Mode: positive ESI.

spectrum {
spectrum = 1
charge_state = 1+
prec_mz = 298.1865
59.0496 374 [C3H7O+]
61.0144 26
81.0170 30
87.0443 48 [C4H7O2+]
89.0598 279 [C4H9O2+]
91.8889 68
97.8725 32
103.0391 999 [C4H7O3+]
103.0755 126 [C5H11O2+]
104.0425 46
117.0549 314 [C5H9O3+]
131.0704 63 [C6H11O3+]
133.0863 58 [C6H13O3+]
137.1339 30
147.0654 62 [C6H11O4+]
147.1019 46 [C7H15O3+]
159.0364 32
159.1176 38
161.0809 48 [C7H13O4+]
177.1124 52 [C8H17O4+]
183.1137 34
184.8899 39
231.0606 55
238.1313 35
281.1597 98 [C12H25O7+ (NH3 lost)]
}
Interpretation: Ion C12H28NO7+, likely [M+NH4]+ of C12H24O7; structure open. Likely class: Carboxylic acids and derivatives. It comes off at 143 s.
Possible structures for C12H24O7 [M+NH4]+ (probability): 0.25 COCCOCCOCCOCCOCC(=O)OC; 0.07 COCCOCCOCCOCC(=O)OCCOC (in silico); 0.68 none of these

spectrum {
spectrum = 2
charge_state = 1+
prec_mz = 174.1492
57.0704 54 [C4H9+]
58.0656 88 [C3H8N+]
69.0702 52 [C5H9+]
71.0858 42 [C5H11+]
86.0965 270 [C5H12N+ (C4H8O2 lost)]
97.1013 36
100.0758 43 [C5H10NO+ (C4H10O lost)]
111.1170 156 [C8H15+ (CH5NO2 lost)]
114.0916 134 [C6H12NO+ (C3H8O lost)]
125.0029 22
130.9667 31
148.9772 28
156.1384 999 [C9H18NO+ (H2O lost)]
157.1417 112
}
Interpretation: Ion C9H20NO2+, likely [M+H]+ of C9H19NO2; structure open. It comes off at 144 s.

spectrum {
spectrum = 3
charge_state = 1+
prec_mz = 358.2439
58.9986 41
59.0496 94 [C3H7O+]
62.0433 43
78.9038 52
87.0443 83 [C4H7O2+]
89.0598 999 [C4H9O2+]
100.8521 49
107.8589 51
120.8391 55
133.0864 520 [C6H13O3+]
134.0896 59
174.0266 54
177.1125 141 [C8H17O4+]
239.1493 59 [C10H23O6+]
296.3143 52
310.1611 55
341.2173 151 [C15H33O8+ (NH3 lost)]
}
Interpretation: Ion C15H36NO8+, likely [M+NH4]+ of C15H32O8; structure open. Likely class: Organooxygen compounds. It comes off at 146 s.
Possible structures for C15H32O8 [M+NH4]+ (probability): 0.30 COCCOCCOCCOCCOCCOCCOCCO; 0.19 OCCCOCCOCCOCCOCCOCCOCCO; 0.17 CC(O)COCCOCCOCCOCCOCCOCCO; 0.03 CC(CO)OCCOCCOCCOCCOCCOCCO (in silico); 0.31 none of these

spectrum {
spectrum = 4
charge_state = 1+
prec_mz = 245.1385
74.0967 43
79.0545 93 [C6H7+]
81.0701 213 [C6H9+]
86.0965 49
91.8899 31
95.0856 241 [C7H11+]
96.0890 33
101.0235 36
101.0597 35
105.0701 119 [C8H9+]
109.0650 30
113.0599 72 [C6H9O2+]
123.0807 999 [C8H11O+]
124.0839 88
124.0877 245
128.9510 42
141.0914 220 [C8H13O2+]
147.1173 51 [C11H15+ (CH6O5 lost)]
151.0756 532 [C9H11O2+ (C3H10O3 lost)]
169.0862 224 [C9H13O3+ (C3H8O2 lost)]
176.9725 87
183.1019 47 [C10H15O3+ (C2H6O2 lost)]
187.0971 217 [C9H15O4+ (C3H6O lost)]
204.9675 41
209.1174 33
211.1329 43
221.9312 65
227.1278 358 [C12H19O4+ (H2O lost)]
}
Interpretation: Ion C12H21O5+, likely [M+H]+ of C12H20O5; structure open. It comes off at 150 s.

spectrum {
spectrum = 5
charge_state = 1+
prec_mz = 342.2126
59.0496 346 [C3H7O+]
67.9834 23
85.0287 44 [C4H5O2+]
87.0442 38
89.0598 360 [C4H9O2+]
101.0599 34
103.0391 999 [C4H7O3+]
103.0756 152 [C5H11O2+]
117.0549 230 [C5H9O3+]
124.0344 29
133.0863 126 [C6H13O3+]
147.0653 65 [C6H11O4+]
147.1019 138 [C7H15O3+]
161.0812 43 [C7H13O4+]
163.0968 34
177.1123 34
181.8350 28
200.0531 29
213.0150 31
219.1236 37
296.9398 32
314.8025 28
325.1860 132 [C14H29O8+ (NH3 lost)]
}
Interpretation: Ion C14H32NO8+, likely [M+NH4]+ of C14H28O8; structure open. Likely class: Carboxylic acids and derivatives. It comes off at 153 s.
Possible structures for C14H28O8 [M+NH4]+ (probability): 0.48 COCCOCCOCCOCCOCCOCC(=O)OC; 0.04 COCCOCCOCCOCCOCCOCCC(=O)O; 0.48 none of these

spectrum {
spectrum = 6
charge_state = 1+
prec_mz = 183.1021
79.0544 48 [C6H7+]
95.0856 171 [C7H11+ (C3H4O3 lost)]
105.0700 232 [C8H9+ (C2H6O3 lost)]
106.0734 20
113.9639 180
114.9565 145
115.9643 80
116.9721 88
117.9799 200
123.0807 999 [C8H11O+ (C2H4O2 lost)]
124.0841 92
131.9747 34
132.9672 44
133.0651 56 [C9H9O+ (CH6O2 lost)]
139.9883 26
141.9589 47
143.9592 23
151.0755 523 [C9H11O2+ (CH4O lost)]
152.0788 61
159.9691 22
161.9695 56
}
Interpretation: Ion formula C10H15O3+; adduct and structure open. Possibly formed in the source. It comes off at 154 s.

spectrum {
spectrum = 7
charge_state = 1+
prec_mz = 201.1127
79.0545 41 [C6H7+]
81.0701 50 [C6H9+]
95.0856 133 [C7H11+]
105.0701 192 [C8H9+ (C2H8O4 lost)]
123.0807 897 [C8H11O+ (C2H6O3 lost)]
124.0841 83
128.9511 53
133.0652 63 [C9H9O+ (CH8O3 lost)]
141.0915 21
151.0756 999 [C9H11O2+ (CH6O2 lost)]
152.0789 106
169.0862 28
183.1020 44 [C10H15O3+ (H2O lost)]
}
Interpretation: Ion C10H17O4+, likely [M+H]+ of C10H16O4; structure open. It comes off at 155 s.
Possible structures for C10H16O4 [M+H]+ (probability): 0.13 COC(=O)C1C(CC=O)CC(O)C1C; 0.05 COC(=O)C1CC2CCC1C(O)C2O; 0.04 2-(4-methoxycarbonylcyclohexyl)acetic acid, COC(=O)C1CCC(CC(=O)O)CC1; 0.03 methyl 5-(5-oxooxolan-2-yl)pentanoate, COC(=O)CCCCC1CCC(=O)O1; 0.75 none of these

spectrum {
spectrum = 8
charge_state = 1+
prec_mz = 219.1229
81.0701 29
95.0856 67 [C7H11+]
105.0701 103 [C8H9+]
123.0807 507 [C8H11O+ (C2H8O4 lost)]
124.0841 46
133.0651 54 [C9H9O+ (CH10O4 lost)]
141.0914 21
151.0756 999 [C9H11O2+ (CH8O3 lost)]
152.0789 107
169.0862 35
183.1021 142 [C10H15O3+ (2 H2O lost)]
187.0970 23
}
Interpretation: Ion C10H19O5+, likely [M+H]+ of C10H18O5; structure open. Likely class: Hydroxy acids and derivatives. It comes off at 155 s.

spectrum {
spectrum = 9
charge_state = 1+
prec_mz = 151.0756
67.0546 39
68.9825 28
79.0544 40
81.0701 59 [C6H9+ (C3H2O2 lost)]
82.0139 71
86.9929 51
88.0043 124
89.0020 33
93.0699 74 [C7H9+ (C2H2O2 lost)]
95.0856 116 [C7H11+ (C2O2 lost)]
97.0097 40
100.0140 27
100.0244 161
105.0035 67
105.0701 242 [C8H9+ (CH2O2 lost)]
107.0858 50 [C8H11+ (CO2 lost)]
110.0090 115
115.9644 43
118.0350 31
121.0288 44 [C7H5O2+ (C2H6 lost)]
123.0807 999 [C8H11O+ (CO lost)]
124.0839 82
128.0196 362
129.0199 39
130.0171 36
133.0651 47 [C9H9O+ (H2O lost)]
134.0603 38
151.0756 79 [C9H11O2+ precursor]
}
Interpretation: Ion formula C9H11O2+; adduct and structure open. It comes off at 155 s.

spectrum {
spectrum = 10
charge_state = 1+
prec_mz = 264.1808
69.0701 67 [C5H9+]
70.0838 57
81.0702 89 [C6H9+]
91.8891 122
105.0700 79 [C8H9+]
121.1011 60 [C9H13+]
123.0807 223 [C8H11O+]
151.0756 999 [C9H11O2+]
152.0787 139
169.0858 97 [C9H13O3+ (C3H13NO2 lost)]
183.1020 811 [C10H15O3+ (C2H11NO2 lost)]
184.1053 99
187.0965 69 [C9H15O4+ (C3H11NO lost)]
195.1972 70
201.1125 421 [C10H17O4+ (C2H9NO lost)]
219.1230 65 [C10H19O5+ (C2H7N lost)]
231.1232 71
}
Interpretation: Ion C12H26NO5+, likely [M+NH4]+ of C12H22O5; structure open. It comes off at 156 s.

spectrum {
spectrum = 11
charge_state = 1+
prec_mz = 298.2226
59.0496 546 [C3H7O+]
60.0530 47
66.9952 25
87.0442 42 [C4H7O2+]
89.0598 999 [C4H9O2+]
90.0630 34
91.8884 60
101.0598 87 [C5H9O2+]
103.0754 391 [C5H11O2+]
107.0704 25
117.0913 39
128.0868 24
131.1069 27
132.1105 24
147.1019 430 [C7H15O3+]
148.1051 32
161.1174 47 [C8H17O3+]
179.1283 27
184.8895 24
205.1439 60 [C10H21O4+ (C3H11NO2 lost)]
221.7492 26
247.7333 26
259.2191 26
281.1957 222 [C13H29O6+ (NH3 lost)]
282.1999 42
}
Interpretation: Ion C13H32NO6+, likely [M+NH4]+ of C13H28O6; structure open. Likely class: Organooxygen compounds. It comes off at 157 s.
Possible structures for C13H28O6 [M+NH4]+ (probability): 0.09 COCCOCCCOCCOCCOCCOC (in silico); 0.03 OCCCOCCCOCCCOCCOCCO (in silico); 0.88 none of these

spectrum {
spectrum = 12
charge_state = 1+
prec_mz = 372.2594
59.0496 216 [C3H7O+]
87.0443 61 [C4H7O2+]
89.0598 999 [C4H9O2+]
90.0631 44
101.0598 37
103.0755 137 [C5H11O2+]
133.0863 577 [C6H13O3+]
134.0896 41
147.1020 180 [C7H15O3+]
177.1124 79 [C8H17O4+]
191.1281 78 [C9H19O4+]
239.1495 20
249.1699 21
253.1648 24
355.2328 125 [C16H35O8+ (NH3 lost)]
356.2366 33
}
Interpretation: Ion C16H38NO8+, likely [M+NH4]+ of C16H34O8; structure open. Likely class: Organooxygen compounds. It comes off at 157 s.
Possible structures for C16H34O8 [M+NH4]+ (probability): 0.08 COCCOCCOCCOCCOCCOCCOCCOC; 0.06 CC(O)COC(C)COCCOCCOCCOCCOCCO (in silico); 0.04 OCCCOCCOCCOCCOCCOCCOCCCO; 0.82 none of these

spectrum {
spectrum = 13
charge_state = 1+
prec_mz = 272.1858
60.0812 83 [C3H10N+]
83.0856 100 [C6H11+]
85.0285 999 [C4H5O2+]
86.0318 35
86.0393 21
91.8898 26
93.0701 21
111.0806 56 [C7H11O+]
129.0913 29
167.1066 23
213.1122 212 [C11H17O4+ (C3H9N lost)]
214.1157 29
272.1857 678 [C14H26NO4+ precursor]
}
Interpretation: Lipid: CAR 7:1 (C14H25NO4, [M+H]+). The chain is known only by its carbons and double bonds. It comes off at 158 s.

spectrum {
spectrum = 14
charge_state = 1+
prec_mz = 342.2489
59.0496 731 [C3H7O+]
60.0529 34
87.0442 51 [C4H7O2+]
89.0598 999 [C4H9O2+]
90.0631 49
101.0599 100 [C5H9O2+]
103.0755 506 [C5H11O2+]
104.0788 29
133.0863 268 [C6H13O3+]
147.1019 412 [C7H15O3+]
148.1056 35
161.1174 70 [C8H17O3+]
165.1124 29
191.1283 91
205.1441 56
209.1390 42 [C9H21O5+]
223.1541 27
267.1802 35
325.2223 225 [C15H33O7+ (NH3 lost)]
326.2260 44
}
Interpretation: Ion C15H36NO7+, likely [M+NH4]+ of C15H32O7; structure open. Likely class: Organooxygen compounds. It comes off at 161 s.
Possible structures for C15H32O7 [M+NH4]+ (probability): 0.11 CCOCCOCCOCCOCCOCCOCCOC; 0.08 COCCOCCCOCCOCCOCCOCCOC (in silico); 0.03 OCCCOCCCOCCCOCCOCCOCCO (in silico); 0.78 none of these

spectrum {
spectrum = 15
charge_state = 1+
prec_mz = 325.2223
55.9672 28
57.0341 54 [C3H5O+]
59.0496 999 [C3H7O+]
86.0965 52
87.0442 129 [C4H7O2+]
89.0598 993 [C4H9O2+]
90.0631 41
101.0599 57 [C5H9O2+]
103.0755 365 [C5H11O2+]
126.0917 57
133.0863 296 [C6H13O3+]
147.1019 234 [C7H15O3+]
159.1514 39
199.2504 34
202.1687 38
261.8951 47
276.1677 37
280.1744 40
303.9207 44
}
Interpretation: Ion C15H33O7+, likely [M+H]+ of C15H32O7; structure open. Likely class: Organooxygen compounds. It comes off at 162 s.
Possible structures for C15H32O7 [M+H]+ (probability): 0.06 OCCCOCCCOCCCOCCOCCOCCO (in silico); 0.05 CCOCCOCCOCCOCCOCCOCCOC; 0.03 COCCOCCCOCCOCCOCCOCCOC (in silico); 0.86 none of these

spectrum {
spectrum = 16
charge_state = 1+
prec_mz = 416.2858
59.0496 138 [C3H7O+]
87.0443 71 [C4H7O2+]
89.0598 999 [C4H9O2+]
90.0632 49
91.8889 27
101.0600 37
103.0755 120 [C5H11O2+]
131.0707 30
133.0863 615 [C6H13O3+]
134.0897 50
147.1017 132 [C7H15O3+]
175.0965 21
177.1125 104 [C8H17O4+]
191.1281 68 [C9H19O4+]
195.1232 35
235.1543 20
239.1488 24
399.2602 37
}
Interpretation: Ion C18H42NO9+, likely [M+NH4]+ of C18H38O9; structure open. It comes off at 162 s.
Possible structures for C18H38O9 [M+NH4]+ (probability): 0.13 CC(O)COC(C)COCCOCCOCCOCCOCCOCCO (in silico); 0.05 COCCOCCOCCOCCOCCOCCOCCOCCCO; 0.05 COCCOCCOCCOCCOCCOCCOCCOCCOC; 0.03 CC(CO)OCC(C)OCCOCCOCCOCCOCCOCCO (in silico); 0.74 none of these

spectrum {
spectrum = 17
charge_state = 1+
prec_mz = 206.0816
59.0496 39
73.0651 160
84.9599 219
87.9586 39
90.9477 71
95.0491 49
115.9644 233
116.0530 79
118.0653 751 [C8H8N+ (*c1c[nH]c2ccccc12)]
119.0689 94
125.9865 69
130.0655 624 [C9H8N+ indolylmethyl (quinolinium)]
131.0691 45
132.0811 141 [C9H10N+ (*Cc1c[nH]c2ccccc12)]
138.9812 53
143.9969 81
144.0810 179 [C10H10N+ (CH2O3 lost)]
146.0603 845 [C9H8NO+ (C2H4O2 lost)]
147.0638 42
160.0758 999 [C10H10NO+ (CH2O2 lost)]
161.0791 106
161.0957 40
170.0602 395 [C11H8NO+ (2 H2O lost)]
171.0633 47
177.9671 71
188.0710 993 [C11H10NO2+ (H2O lost)]
189.0744 133
206.0817 633 [C11H12NO3+ precursor]
}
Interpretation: Putatively Indolelactic acid (C11H11NO3, [M+H]+): O=C(O)C(O)Cc1c[nH]c2ccccc12. Compound class: Indoles and derivatives. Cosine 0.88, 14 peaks. It comes off at 166 s.

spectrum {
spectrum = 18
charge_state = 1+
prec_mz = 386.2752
59.0496 370 [C3H7O+]
87.0442 59 [C4H7O2+]
89.0598 999 [C4H9O2+]
90.0631 41
101.0599 51 [C5H9O2+]
103.0755 236 [C5H11O2+]
133.0863 470 [C6H13O3+]
134.0898 33
147.1019 252 [C7H15O3+]
161.1174 25
163.0391 77
177.1124 42 [C8H17O4+]
191.1283 82 [C9H19O4+]
195.0656 23
205.1438 26
369.2485 89 [C17H37O8+ (NH3 lost)]
370.2529 28
}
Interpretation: Ion C17H40NO8+, likely [M+NH4]+ of C17H36O8; structure open. It comes off at 168 s.

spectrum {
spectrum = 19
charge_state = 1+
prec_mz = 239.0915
133.0651 21
147.0806 30
165.0547 63 [C9H9O3+ (C3H6O2 lost)]
175.0756 34
177.0913 21
179.0704 950 [C10H11O3+ (C2H4O2 lost)]
180.0738 113
193.0864 999 [C11H13O3+ (CH2O2 lost)]
194.0897 128
221.0808 116 [C12H13O4+ (H2O lost)]
239.0913 260 [C12H15O5+ precursor]
}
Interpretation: Ion C12H15O5+, likely [M+H]+ of C12H14O5; structure open. It comes off at 169 s.
Possible structures for C12H14O5 [M+H]+ (probability): 0.40 3-carboxy-4-methyl-5-propylene-2-furanpropanoic acid, CC=Cc1oc(CCC(=O)O)c(C(=O)O)c1C; 0.05 3,4-dimethyl-5-carboxyethyl-2-furanacrylic acid, Cc1c(C=CC(=O)O)oc(CCC(=O)O)c1C; 0.55 none of these

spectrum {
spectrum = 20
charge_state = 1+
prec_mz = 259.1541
69.0703 75 [C5H9+]
81.0701 191 [C6H9+]
86.0965 81
91.8890 91
95.0855 31
97.0647 36
109.0650 251 [C7H9O+]
111.0441 117 [C6H7O2+]
115.0757 31
123.0807 75 [C8H11O+]
127.0757 125 [C7H11O2+]
137.0601 957 [C8H9O2+]
137.0966 34
138.0636 135
155.0704 571 [C8H11O3+]
156.0738 75
165.0913 52 [C10H13O2+ (C3H10O3 lost)]
173.0812 999 [C8H13O4+ (C5H10O lost)]
174.0845 70
176.0007 36
194.0116 50
207.8760 293
208.8763 57
225.8864 134
235.8708 166
237.9087 70
241.1434 154 [C13H21O4+ (H2O lost)]
259.1542 48 [C13H23O5+ precursor]
}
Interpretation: Ion formula C13H23O5+; adduct and structure open. It comes off at 170 s.

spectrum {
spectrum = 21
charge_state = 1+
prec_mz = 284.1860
60.0812 108 [C3H10N+]
67.0546 28
69.0703 29
81.0701 63 [C6H9+]
83.0857 30
85.0285 999 [C4H5O2+]
86.0319 60
89.0600 24
91.8887 35
95.0856 154 [C7H11+]
97.1014 23
98.9613 27
115.9642 27
116.9721 24
123.0808 58 [C8H11O+]
131.8871 25
141.0913 30
144.1024 49 [C7H14NO2+]
165.0913 45 [C10H13O2+]
165.9837 23
179.0203 26
225.1122 82 [C12H17O4+ (C3H9N lost)]
233.8994 114
238.8787 37
243.8848 57
261.8949 103
265.1357 24
284.1857 415 [C15H26NO4+ precursor]
}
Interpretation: Lipid: CAR 8:2 (C15H25NO4, [M+H]+). Double-bond position and branching are not determined. It comes off at 171 s.

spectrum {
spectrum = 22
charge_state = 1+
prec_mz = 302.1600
55.9349 52
60.0812 125 [C3H10N+]
71.0858 167 [C5H11+]
74.0967 66 [C4H12N+]
81.0701 59 [C6H9+]
85.0285 513 [C4H5O2+]
99.0805 90 [C6H11O+]
105.0336 275 [C7H5O+]
107.8809 52
149.0961 64 [C10H13O+]
159.1014 89 [C8H15O3+]
180.8885 116
181.9663 188
190.8731 93
194.0116 75
194.9413 83
206.8882 130
208.8833 999
226.8937 606
237.9088 55
238.0016 58
239.9715 647
256.0970 82
257.9820 135
266.2649 53
278.8741 56
280.8677 511
283.0560 61
}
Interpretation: Fragments are those of a acylcarnitine. Mass fits CAR 7:2;O2, C14H23NO6, as [M+H]+. The places of the oxygens and of any double bond are not determined. It comes off at 171 s.

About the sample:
Source: Homo sapiens
Mass spectrometer: Q Exactive
Study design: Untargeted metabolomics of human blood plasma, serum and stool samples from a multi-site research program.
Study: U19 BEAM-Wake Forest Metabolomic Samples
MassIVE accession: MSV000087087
